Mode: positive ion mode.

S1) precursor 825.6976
825.698 / 999 "C51H94NaO6+ (precursor)", 599.504 / 11 "C37H68NaO4+", 597.488 / 54 "C37H66NaO4+", 577.520 / 12, 575.506 / 51 "C37H67O4+", 571.472 / 109 "C35H64NaO4+", 569.456 / 55 "C35H62NaO4+", 549.490 / 107 "C35H65O4+", 547.475 / 47 "C35H63O4+", 543.441 / 72 "C33H60NaO4+", 521.458 / 71 "C33H61O4+", 265.254 / 9 "C18H33O+", 237.222 / 13 "C16H29O+", 95.088 / 10
Assignment: C51H94NaO6+; most likely C51H94O6 as [M+Na]+. No structure assigned. Likely class: Glycerolipids. (p = 0.99). Eluted at 27.3 min.

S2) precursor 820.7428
577.522 / 90 "C37H69O4+", 575.506 / 370 "C37H67O4+", 549.490 / 999 "C35H65O4+", 547.475 / 527 "C35H63O4+", 523.474 / 176 "C33H63O4+", 521.459 / 363 "C33H61O4+", 268.301 / 172 "C18H38N+", 237.222 / 157 "C16H29O+", 219.212 / 116 "C16H27+", 135.117 / 116 "C10H15+", 123.117 / 94 "C9H15+", 121.102 / 127 "C9H13+", 109.102 / 128 "C8H13+", 95.086 / 190 "C7H11+"
Assignment: [M+NH4]+ of TG 48:2, C51H94O6 (rule-based lipid annotation). Only the total of carbons and double bonds is known. Eluted at 27.4 min.

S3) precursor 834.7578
589.522 / 520 "C38H69O4+", 575.506 / 327 "C37H67O4+", 563.506 / 923 "C36H67O4+", 561.491 / 478 "C36H65O4+", 549.491 / 920 "C35H65O4+", 535.475 / 999 "C34H63O4+", 265.254 / 185 "C18H33O+", 237.222 / 153 "C16H29O+", 135.118 / 197 "C10H15+", 123.117 / 155 "C9H15+", 121.102 / 176 "C9H13+", 109.102 / 246 "C8H13+", 97.102 / 196 "C7H13+", 95.086 / 370 "C7H11+"
Assignment: Level 3: TG 49:2 | C52H96O6 | [M+NH4]+. Eluted at 27.5 min.

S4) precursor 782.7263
723.492 / 124, 599.505 / 250, 577.521 / 164, 551.507 / 109 "C35H67O4+", 537.490 / 983 "C34H65O4+", 523.474 / 837 "C33H63O4+", 509.458 / 999 "C32H61O4+", 495.440 / 137, 239.239 / 119 "C16H31O+", 225.222 / 120 "C15H29O+", 211.207 / 153 "C14H27O+", 146.983 / 417, 109.102 / 176 "C8H13+", 95.086 / 223 "C7H11+"
Assignment: Level 3: TG 45:0 | C48H92O6 | [M+NH4]+. Eluted at 27.6 min.

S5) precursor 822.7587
578.525 / 639, 577.522 / 426 "C37H69O4+", 552.510 / 203, 551.506 / 168 "C35H67O4+", 550.494 / 999, 549.490 / 772 "C35H65O4+", 524.478 / 585, 523.475 / 533 "C33H63O4+", 265.254 / 114 "C18H33O+", 239.238 / 148 "C16H31O+", 211.207 / 124 "C14H27O+", 109.102 / 196 "C8H13+", 97.102 / 122 "C7H13+", 95.086 / 266 "C7H11+"
Assignment: Lipid: TG 48:1 (C51H96O6, [M+NH4]+). Eluted at 27.8 min.

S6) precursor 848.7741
603.538 / 132 "C39H71O4+", 577.522 / 853 "C37H69O4+", 575.506 / 868 "C37H67O4+", 551.506 / 119 "C35H67O4+", 549.491 / 999 "C35H65O4+", 265.254 / 167 "C18H33O+", 239.238 / 127 "C16H31O+", 237.223 / 122 "C16H29O+", 135.118 / 139 "C10H15+", 123.118 / 100 "C9H15+", 121.102 / 146 "C9H13+", 109.102 / 141 "C8H13+", 97.102 / 122 "C7H13+", 95.086 / 210 "C7H11+"
Assignment: Level 3: TG 50:2 | C53H98O6 | [M+NH4]+. Sum composition; the individual chains are not resolved. Eluted at 27.9 min.

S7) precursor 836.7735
591.538 / 315 "C38H71O4+", 577.522 / 604 "C37H69O4+", 565.522 / 398 "C36H69O4+", 563.506 / 999 "C36H67O4+", 549.491 / 678 "C35H65O4+", 537.490 / 935 "C34H65O4+", 265.254 / 163 "C18H33O+", 239.238 / 135 "C16H31O+", 137.133 / 99 "C10H17+", 123.117 / 139 "C9H15+", 111.117 / 92 "C8H15+", 109.102 / 253 "C8H13+", 97.102 / 183 "C7H13+", 95.086 / 350 "C7H11+"
Assignment: [M+NH4]+ of TG 49:1, C52H98O6 (rule-based lipid annotation). Eluted at 27.9 min.

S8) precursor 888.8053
617.553 / 106 "C40H73O4+", 603.538 / 434 "C39H71O4+", 589.522 / 999 "C38H69O4+", 575.507 / 110 "C37H67O4+", 339.291 / 51 "C21H39O3+", 265.254 / 170 "C18H33O+", 251.238 / 75 "C17H31O+", 149.133 / 51 "C11H17+", 135.118 / 111 "C10H15+", 121.102 / 100 "C9H13+", 111.118 / 52 "C8H15+", 109.102 / 92 "C8H13+", 97.102 / 80 "C7H13+", 95.086 / 145 "C7H11+"
Assignment: [M+NH4]+ of TG 53:3, C56H102O6 (rule-based lipid annotation). Sum composition; the individual chains are not resolved. Eluted at 28.0 min.

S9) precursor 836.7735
591.537 / 109 "C38H71O4+", 577.522 / 275 "C37H69O4+", 565.521 / 157 "C36H69O4+", 563.506 / 999 "C36H67O4+", 551.506 / 386 "C35H67O4+", 549.490 / 173 "C35H65O4+", 537.490 / 311 "C34H65O4+", 535.474 / 86 "C34H63O4+", 313.275 / 67 "C19H37O3+", 239.238 / 131 "C16H31O+", 123.117 / 88 "C9H15+", 109.102 / 146 "C8H13+", 97.102 / 96 "C7H13+", 95.086 / 196 "C7H11+"
Assignment: Level 3: TG 49:1 | C52H98O6 | [M+NH4]+. Eluted at 28.1 min.

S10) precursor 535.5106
535.513 / 999 "C35H67O3+ (precursor)", 461.474 / 154 "C32H61O+ (C3H6O2 lost)", 443.464 / 63 "C32H59+ (C3H8O3 lost)", 219.211 / 25, 149.133 / 30 "C11H17+", 135.118 / 48 "C10H15+", 125.133 / 31 "C9H17+", 123.118 / 67 "C9H15+", 121.102 / 40 "C9H13+", 111.118 / 90 "C8H15+", 109.102 / 98 "C8H13+", 107.086 / 25 "C8H11+", 97.102 / 197 "C7H13+", 95.086 / 130 "C7H11+"
Assignment: Best ion formula, uncertain: C35H67O3+. (p = 0.58). Eluted at 28.2 min.

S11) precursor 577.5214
577.523 / 999 "C37H69O4+ (precursor)", 265.254 / 226 "C18H33O+", 247.244 / 106 "C18H31+", 239.239 / 176 "C16H31O+", 149.133 / 110 "C11H17+", 137.133 / 101 "C10H17+", 135.118 / 219 "C10H15+", 123.118 / 203 "C9H15+", 121.102 / 219 "C9H13+", 111.117 / 140 "C8H15+", 109.102 / 452 "C8H13+", 107.086 / 72 "C8H11+", 97.102 / 350 "C7H13+", 95.086 / 642 "C7H11+"
Assignment: Composition C37H69O4+; not identified further. Likely class: Glycerolipids. (p = 1.00). Eluted at 28.3 min.

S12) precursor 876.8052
605.553 / 117 "C39H73O4+", 603.538 / 509 "C39H71O4+", 577.522 / 999 "C37H69O4+", 575.506 / 127 "C37H67O4+", 339.291 / 41 "C21H39O3+", 265.254 / 161 "C18H33O+", 247.243 / 61 "C18H31+", 239.238 / 60 "C16H31O+", 135.118 / 61 "C10H15+", 123.117 / 40 "C9H15+", 121.102 / 58 "C9H13+", 109.102 / 89 "C8H13+", 97.102 / 76 "C7H13+", 95.086 / 123 "C7H11+"
Assignment: Lipid: TG 52:2 (C55H102O6, [M+NH4]+). Only the total of carbons and double bonds is known. Eluted at 28.3 min.

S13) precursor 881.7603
881.761 / 999 "C55H102NaO6+ (precursor)", 627.535 / 18 "C39H72NaO4+", 625.519 / 84 "C39H70NaO4+", 605.553 / 18, 603.537 / 70 "C39H71O4+", 601.519 / 12 "C37H70NaO4+", 599.504 / 119 "C37H68NaO4+", 597.489 / 37 "C37H66NaO4+", 579.537 / 11, 577.522 / 116 "C37H69O4+", 575.506 / 29, 265.254 / 12 "C18H33O+", 97.974 / 53, 95.088 / 8
Assignment: C55H102NaO6+; most likely C55H102O6 as [M+Na]+. No structure assigned. Likely class: Glycerolipids. (p = 0.94). Eluted at 28.4 min.

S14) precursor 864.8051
605.553 / 124 "C39H73O4+", 591.538 / 999 "C38H71O4+", 579.537 / 283 "C37H71O4+", 577.522 / 535 "C37H69O4+", 565.522 / 610 "C36H69O4+", 563.506 / 444 "C36H67O4+", 551.506 / 144 "C35H67O4+", 265.254 / 100 "C18H33O+", 239.238 / 121 "C16H31O+", 135.118 / 66 "C10H15+", 123.117 / 87 "C9H15+", 109.102 / 141 "C8H13+", 97.102 / 124 "C7H13+", 95.086 / 213 "C7H11+"
Assignment: triacylglycerol; TG 51:1; C54H102O6; [M+NH4]+. Eluted at 28.5 min.

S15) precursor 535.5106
535.512 / 520 "C35H67O3+ (precursor)", 295.265 / 143 "C19H35O2+", 237.223 / 273 "C16H29O+", 219.212 / 173 "C16H27+", 137.133 / 98 "C10H17+", 135.118 / 217 "C10H15+", 125.133 / 116 "C9H17+", 123.118 / 146 "C9H15+", 121.102 / 168 "C9H13+", 111.117 / 498 "C8H15+", 109.102 / 231 "C8H13+", 99.117 / 180 "C7H15+", 97.102 / 999 "C7H13+", 95.086 / 311 "C7H11+"
Assignment: Best ion formula, uncertain: C35H67O3+. (p = 0.58). Eluted at 28.5 min.

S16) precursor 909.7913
909.793 / 999 "C57H106NaO6+ (precursor)", 653.551 / 57 "C41H74NaO4+", 631.569 / 53 "C41H75O4+", 628.539 / 50, 627.535 / 152 "C39H72NaO4+", 625.519 / 66 "C39H70NaO4+", 606.557 / 57, 605.553 / 158 "C39H73O4+", 603.538 / 61 "C39H71O4+", 599.504 / 68 "C37H68NaO4+", 578.525 / 23, 577.522 / 72 "C37H69O4+", 265.254 / 25 "C18H33O+", 101.089 / 55
Assignment: C57H106NaO6+; most likely C57H106O6 as [M+Na]+. No structure assigned. Likely class: Glycerolipids. (p = 0.95). Eluted at 28.6 min.

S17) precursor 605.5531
605.553 / 999 "C39H73O4+ (precursor)", 267.270 / 88 "C18H35O+", 265.254 / 211 "C18H33O+", 247.244 / 100 "C18H31+", 151.149 / 65 "C11H19+", 149.133 / 111 "C11H17+", 137.133 / 93 "C10H17+", 135.118 / 216 "C10H15+", 123.118 / 200 "C9H15+", 121.102 / 228 "C9H13+", 111.117 / 179 "C8H15+", 109.102 / 397 "C8H13+", 97.102 / 392 "C7H13+", 95.086 / 593 "C7H11+"
Assignment: Composition C39H73O4+; not identified further. Likely class: Glycerolipids. (p = 0.96). Eluted at 28.7 min.

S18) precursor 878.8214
607.569 / 93 "C39H75O4+", 605.553 / 942 "C39H73O4+", 579.537 / 842 "C37H71O4+", 577.522 / 999 "C37H69O4+", 551.506 / 61 "C35H67O4+", 267.270 / 73 "C18H35O+", 265.254 / 140 "C18H33O+", 239.238 / 118 "C16H31O+", 135.117 / 61 "C10H15+", 123.117 / 89 "C9H15+", 111.117 / 65 "C8H15+", 109.102 / 147 "C8H13+", 97.102 / 110 "C7H13+", 95.086 / 203 "C7H11+"
Assignment: Level 3: TG 52:1 | C55H104O6 | [M+NH4]+. Sum composition; the individual chains are not resolved. Eluted at 28.8 min.

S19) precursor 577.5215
577.522 / 999 "C37H69O4+ (precursor)", 265.254 / 237 "C18H33O+", 247.243 / 93 "C18H31+", 239.238 / 184 "C16H31O+", 149.133 / 116 "C11H17+", 137.133 / 97 "C10H17+", 135.118 / 212 "C10H15+", 123.117 / 225 "C9H15+", 121.102 / 210 "C9H13+", 111.117 / 143 "C8H15+", 109.102 / 455 "C8H13+", 97.102 / 343 "C7H13+", 95.086 / 696 "C7H11+", 93.070 / 71 "C7H9+"
Assignment: Composition C37H69O4+; not identified further. Likely class: Glycerolipids. (p = 1.00). Eluted at 28.8 min.

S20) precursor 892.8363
619.569 / 164 "C40H75O4+", 606.604 / 402, 605.609 / 519, 593.553 / 214 "C38H73O4+", 591.538 / 199 "C38H71O4+", 577.523 / 76 "C37H69O4+", 342.357 / 270, 341.354 / 999, 338.307 / 168 "C21H40NO2+", 268.301 / 77 "C18H38N+", 123.117 / 52 "C9H15+", 109.102 / 68 "C8H13+", 97.102 / 54 "C7H13+", 95.086 / 94 "C7H11+"
Assignment: [M+NH4]+ of TG 53:1, C56H106O6 (rule-based lipid annotation). Only the total of carbons and double bonds is known. Eluted at 28.8 min.

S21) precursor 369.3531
369.353 / 999 "C27H45+ (precursor)", 259.243 / 48 "C19H31+", 257.228 / 46 "C19H29+", 243.212 / 55 "C18H27+", 215.180 / 47 "C16H23+", 203.180 / 39 "C15H23+", 189.165 / 41 "C14H21+", 175.149 / 62 "C13H19+", 161.133 / 123 "C12H17+", 149.133 / 55 "C11H17+", 147.118 / 105 "C11H15+", 135.118 / 87 "C10H15+", 109.102 / 56 "C8H13+", 95.086 / 43 "C7H11+"
Assignment: Composition C27H45+; not identified further. Likely class: Steroids and steroid derivatives. (p = 1.00). Eluted at 29.0 min.

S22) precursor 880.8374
607.570 / 569 "C39H75O4+", 579.538 / 999 "C37H71O4+", 551.507 / 110 "C35H67O4+", 267.270 / 69 "C18H35O+", 239.238 / 85 "C16H31O+", 123.118 / 53 "C9H15+", 109.102 / 80 "C8H13+", 97.102 / 65 "C7H13+", 95.086 / 114 "C7H11+"
Assignment: Lipid: TG 52:0 (C55H106O6, [M+NH4]+). Eluted at 29.1 min.

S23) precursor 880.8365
607.569 / 532 "C39H75O4+", 579.537 / 999 "C37H71O4+", 551.504 / 100, 267.270 / 44 "C18H35O+", 239.239 / 74 "C16H31O+", 123.117 / 62 "C9H15+", 109.102 / 74 "C8H13+", 97.101 / 64 "C7H13+", 95.086 / 122 "C7H11+"
Assignment: Lipid: TG 52:0 (C55H106O6, [M+NH4]+). Eluted at 29.3 min.

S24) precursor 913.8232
913.823 / 999 "C57H110NaO6+ (precursor)", 663.633 / 14 "C43H83O4+", 657.583 / 56 "C41H78NaO4+", 635.601 / 67 "C41H79O4+", 629.551 / 125 "C39H74NaO4+", 607.569 / 150 "C39H75O4+", 601.519 / 42 "C37H70NaO4+", 579.538 / 47 "C37H71O4+", 573.489 / 17 "C35H66NaO4+", 551.506 / 19 "C35H67O4+", 545.456 / 13 "C33H62NaO4+", 523.474 / 18 "C33H63O4+", 267.270 / 12 "C18H35O+", 95.087 / 15
Assignment: C57H110NaO6+; most likely C57H110O6 as [M+Na]+. No structure assigned. Likely class: Glycerolipids. (p = 0.98). Eluted at 29.6 min.

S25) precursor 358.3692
342.376 / 49, 340.360 / 999 "C22H46NO+ (H2O lost)", 314.339 / 55, 296.029 / 88, 284.329 / 74, 266.279 / 280, 128.164 / 42, 106.113 / 213, 104.981 / 48
Assignment: Composition C22H48NO2+; not identified further. (p = 0.96). Eluted at 30.0 min.

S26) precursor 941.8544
941.855 / 999 "C59H114NaO6+ (precursor)", 691.658 / 20, 685.614 / 106 "C43H82NaO4+", 663.631 / 143, 657.584 / 29 "C41H78NaO4+", 635.600 / 36, 601.519 / 17 "C37H70NaO4+", 579.537 / 19, 573.488 / 80 "C35H66NaO4+", 551.506 / 75 "C35H67O4+", 523.478 / 18, 239.238 / 16 "C16H31O+", 109.102 / 13 "C8H13+", 95.086 / 16 "C7H11+"
Assignment: Best ion formula, uncertain: C59H114NaO6+. Eluted at 30.1 min.

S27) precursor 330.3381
312.329 / 999 "C20H42NO+ (H2O lost)", 311.213 / 120, 287.348 / 61, 270.296 / 127, 269.304 / 257, 251.067 / 83, 248.926 / 58, 244.862 / 176, 213.150 / 81, 188.162 / 53, 119.106 / 93 "C6H15O2+", 118.047 / 82, 76.912 / 45
Assignment: Composition C20H44NO2+; not identified further. (p = 0.98). Eluted at 30.8 min.

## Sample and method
Organism or sample type: Homo sapiens
Acquired on: LTQ Orbitrap Velos
Study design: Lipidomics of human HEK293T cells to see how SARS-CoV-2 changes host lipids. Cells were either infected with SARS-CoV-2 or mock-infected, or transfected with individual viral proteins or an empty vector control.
Time: 48 h
Strain: HEK293T
Material: cells
Treatment: viral protein NSP5 C145A mutant plasmid
Dataset: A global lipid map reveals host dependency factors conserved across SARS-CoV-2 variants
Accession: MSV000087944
